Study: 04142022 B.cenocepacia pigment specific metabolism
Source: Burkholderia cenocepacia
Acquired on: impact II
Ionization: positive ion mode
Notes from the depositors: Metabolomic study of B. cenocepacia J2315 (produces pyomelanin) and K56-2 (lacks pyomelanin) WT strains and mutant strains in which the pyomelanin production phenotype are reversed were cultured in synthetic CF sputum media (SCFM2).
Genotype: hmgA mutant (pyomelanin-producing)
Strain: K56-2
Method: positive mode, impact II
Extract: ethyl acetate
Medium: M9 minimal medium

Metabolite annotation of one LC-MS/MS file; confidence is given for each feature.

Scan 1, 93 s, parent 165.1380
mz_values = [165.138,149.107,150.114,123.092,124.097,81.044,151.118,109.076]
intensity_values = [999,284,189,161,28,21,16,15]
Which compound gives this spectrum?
Ion C10H17N2+, likely [M+H]+ of C10H16N2; structure open. (p = 0.93).
Structure candidates for C10H16N2 [M+H]+, most likely first: CC(C)c1cnc2n1CCCC2 7%; 2,5-Diisopropyl-pyrazine, CC(C)c1cnc(C(C)C)cn1 4%; something else 89%
Peak assignments: 165.138 C10H17N2+ precursor; 150.114 C9H14N2+•; 149.107 C9H13N2+ (CH4 lost); 123.092 C7H11N2+ (C3H6 lost); 109.076 C6H9N2+ (C4H8 lost); 81.044 C4H5N2+ (C6H12 lost)

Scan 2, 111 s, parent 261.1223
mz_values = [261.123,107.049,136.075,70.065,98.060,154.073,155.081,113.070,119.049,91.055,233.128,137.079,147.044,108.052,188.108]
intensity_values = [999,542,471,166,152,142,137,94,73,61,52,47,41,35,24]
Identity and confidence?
[M+H]+, C14H16N2O3, O=C1C(Cc2ccc(O)cc2)N=C(O)C2CCCN12, cyclo(tyrosyl-prolyl) [level 2].
Peak assignments: 261.123 C14H17N2O3+ precursor; 233.128 C13H17N2O2+ (CO lost); 155.081 C7H11N2O2+ from *C1N=C(O)C2CCCN2C1=O; 154.073 C7H10N2O2+•; 147.044 C9H7O2+; 136.075 C8H10NO+ tyrosine immonium; 119.049 C8H7O+; 113.070 C5H9N2O+; 107.049 C7H7O+ hydroxybenzyl; 98.060 C5H8NO+; 91.055 C7H7+ benzyl/tropylium; 70.065 C4H8N+ pyrrolinium (proline/pyrrolidine immonium)

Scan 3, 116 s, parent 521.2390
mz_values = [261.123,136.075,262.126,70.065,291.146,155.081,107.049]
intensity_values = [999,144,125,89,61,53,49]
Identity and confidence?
Ion formula C28H33N4O6+; adduct and structure open. Class: Carboxylic acids and derivatives. (p = 1.00).
Peak assignments: 261.123 C14H17N2O3+; 155.081 C7H11N2O2+; 136.075 C8H10NO+; 107.049 C7H7O+; 70.065 C4H8N+

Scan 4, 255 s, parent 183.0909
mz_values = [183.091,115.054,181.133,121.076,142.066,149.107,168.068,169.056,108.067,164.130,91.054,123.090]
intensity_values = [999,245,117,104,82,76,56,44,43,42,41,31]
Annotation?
Ion formula C12H11N2+; adduct and structure open. (p = 1.00).
Peak assignments: 183.091 C12H11N2+ precursor; 168.068 C11H8N2+•; 142.066 C10H8N+ (C2H3N lost); 115.054 C9H7+ (C3H4N2 lost); 108.067 C6H8N2+•; 91.054 C7H7+ (C5H4N2 lost)

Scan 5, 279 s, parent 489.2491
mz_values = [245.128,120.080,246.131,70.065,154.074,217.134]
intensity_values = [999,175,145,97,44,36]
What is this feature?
Ion formula C28H33N4O4+; adduct and structure open. Class: Carboxylic acids and derivatives. (p = 1.00).
Peak assignments: 245.128 C14H17N2O2+; 120.080 C8H10N+; 70.065 C4H8N+

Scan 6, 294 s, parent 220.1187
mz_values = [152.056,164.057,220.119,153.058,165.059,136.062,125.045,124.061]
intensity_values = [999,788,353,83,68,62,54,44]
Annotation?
Ion formula C10H14N5O+; adduct and structure open. (p = 1.00).
Peak assignments: 220.119 C10H14N5O+ precursor; 164.057 C6H6N5O+ (C4H8 lost); 152.056 C5H6N5O+ (C5H8 lost); 136.062 C5H6N5+ (C5H8O lost); 125.045 C4H5N4O+ (C6H9N lost)

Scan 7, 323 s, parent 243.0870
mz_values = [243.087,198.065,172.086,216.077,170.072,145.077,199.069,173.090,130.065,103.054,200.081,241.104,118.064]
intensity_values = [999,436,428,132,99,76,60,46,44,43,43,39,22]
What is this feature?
[M+H]+, C12H10N4O2, Cc1cc2nc3nc(O)nc(O)c3nc2cc1C, lumichrome [level 2].
Peak assignments: 243.087 C12H11N4O2+ precursor; 216.077 C11H10N3O2+ (HCN lost); 200.081 C11H10N3O+ (HNCO lost); 198.065 C11H8N3O+ (CH3NO lost); 172.086 C10H10N3+ (C2HNO2 lost); 170.072 C10H8N3+ (C2H3NO2 lost); 130.065 C9H8N+; 118.064 C8H8N+; 103.054 C8H7+

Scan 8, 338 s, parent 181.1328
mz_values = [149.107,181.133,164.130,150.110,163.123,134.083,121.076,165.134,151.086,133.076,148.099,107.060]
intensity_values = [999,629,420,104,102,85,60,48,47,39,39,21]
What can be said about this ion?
Ion C10H17N2O+, likely [M+H]+ of C10H16N2O; structure open. (p = 0.91).
Structure candidates for C10H16N2O [M+H]+, most likely first: 1-oxido-2,5-di(propan-2-yl)pyrazin-1-ium, CC(C)c1c[n+]([O-])c(C(C)C)cn1 28%; something else 72%
Peak assignments: 181.133 C10H17N2O+ precursor; 164.130 C10H16N2+•; 163.123 C10H15N2+ (H2O lost); 151.086 C8H11N2O+ (C2H6 lost); 149.107 C9H13N2+ (CH4O lost); 121.076 C7H9N2+ (C3H8O lost)

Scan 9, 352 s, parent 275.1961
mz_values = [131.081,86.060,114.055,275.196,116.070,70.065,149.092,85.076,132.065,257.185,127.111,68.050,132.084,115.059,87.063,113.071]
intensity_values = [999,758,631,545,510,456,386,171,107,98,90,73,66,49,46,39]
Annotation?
Ion C13H27N2O4+, likely [M+H]+ of C13H26N2O4; structure open. Class: Carboxylic acids and derivatives. (p = 1.00).
Structure candidates for C13H26N2O4 [M+H]+, most likely first: CCCCCCCC(=O)N(O)CCCC(N)C(=O)O (in silico) 13%; something else 87%
Peak assignments: 275.196 C13H27N2O4+ precursor; 257.185 C13H25N2O3+ (H2O lost); 149.092 C5H13N2O3+; 132.065 C5H10NO3+; 131.081 C5H11N2O2+; 127.111 C8H15O+; 116.070 C5H10NO2+; 114.055 C5H8NO2+; 86.060 C4H8NO+; 85.076 C4H9N2+; 70.065 C4H8N+; 68.050 C4H6N+

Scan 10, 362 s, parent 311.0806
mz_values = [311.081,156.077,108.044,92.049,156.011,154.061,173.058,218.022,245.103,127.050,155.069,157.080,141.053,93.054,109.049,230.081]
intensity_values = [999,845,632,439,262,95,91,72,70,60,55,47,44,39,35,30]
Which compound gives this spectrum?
C12H14N4O4S, seen as [M+H]+. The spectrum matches Sulfadimethoxine, COc1cc(NS(=O)(=O)c2ccc(N)cc2)nc(OC)n1 (MSI level 2). Could also be Sulfadoxine (COc1ncnc(NS(=O)(=O)c2ccc(N)cc2)c1OC).
Peak assignments: 311.081 C12H15N4O4S+ precursor; 245.103 C12H13N4O2+ (H2O2S lost); 218.022 C6H8N3O4S+ (C6H7N lost); 173.058 C9H7N3O+•; 156.077 C6H10N3O2+; 156.011 C6H6NO2S+; 154.061 C6H8N3O2+; 127.050 C5H7N2O2+; 108.044 C6H6NO+; 92.049 C6H6N+

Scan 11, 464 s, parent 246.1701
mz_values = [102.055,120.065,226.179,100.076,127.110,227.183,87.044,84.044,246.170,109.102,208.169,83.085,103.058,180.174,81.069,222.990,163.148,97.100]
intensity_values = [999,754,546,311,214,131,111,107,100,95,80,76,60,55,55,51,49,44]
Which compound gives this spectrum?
Ion formula C12H24NO4+; adduct and structure open. (p = 1.00).
Peak assignments: 246.170 C12H24NO4+ precursor; 127.110 C8H15O+; 120.065 C4H10NO3+; 102.055 C4H8NO2+; 100.076 C5H10NO+; 97.100 C7H13+; 87.044 C4H7O2+; 84.044 C4H6NO+; 83.085 C6H11+; 81.069 C6H9+

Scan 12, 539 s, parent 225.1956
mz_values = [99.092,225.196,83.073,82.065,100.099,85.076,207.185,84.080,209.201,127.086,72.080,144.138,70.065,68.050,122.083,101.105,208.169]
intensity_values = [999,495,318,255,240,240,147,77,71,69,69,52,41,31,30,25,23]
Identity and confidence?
Ion formula C13H25N2O+; adduct and structure open. (p = 0.98).
Peak assignments: 225.196 C13H25N2O+ precursor; 207.185 C13H23N2+ (H2O lost); 144.138 C8H18NO+ (C5H7N lost); 127.086 C6H11N2O+ (C7H14 lost); 99.092 C5H11N2+; 85.076 C4H9N2+; 84.080 C5H10N+; 82.065 C5H8N+; 72.080 C4H10N+; 70.065 C4H8N+
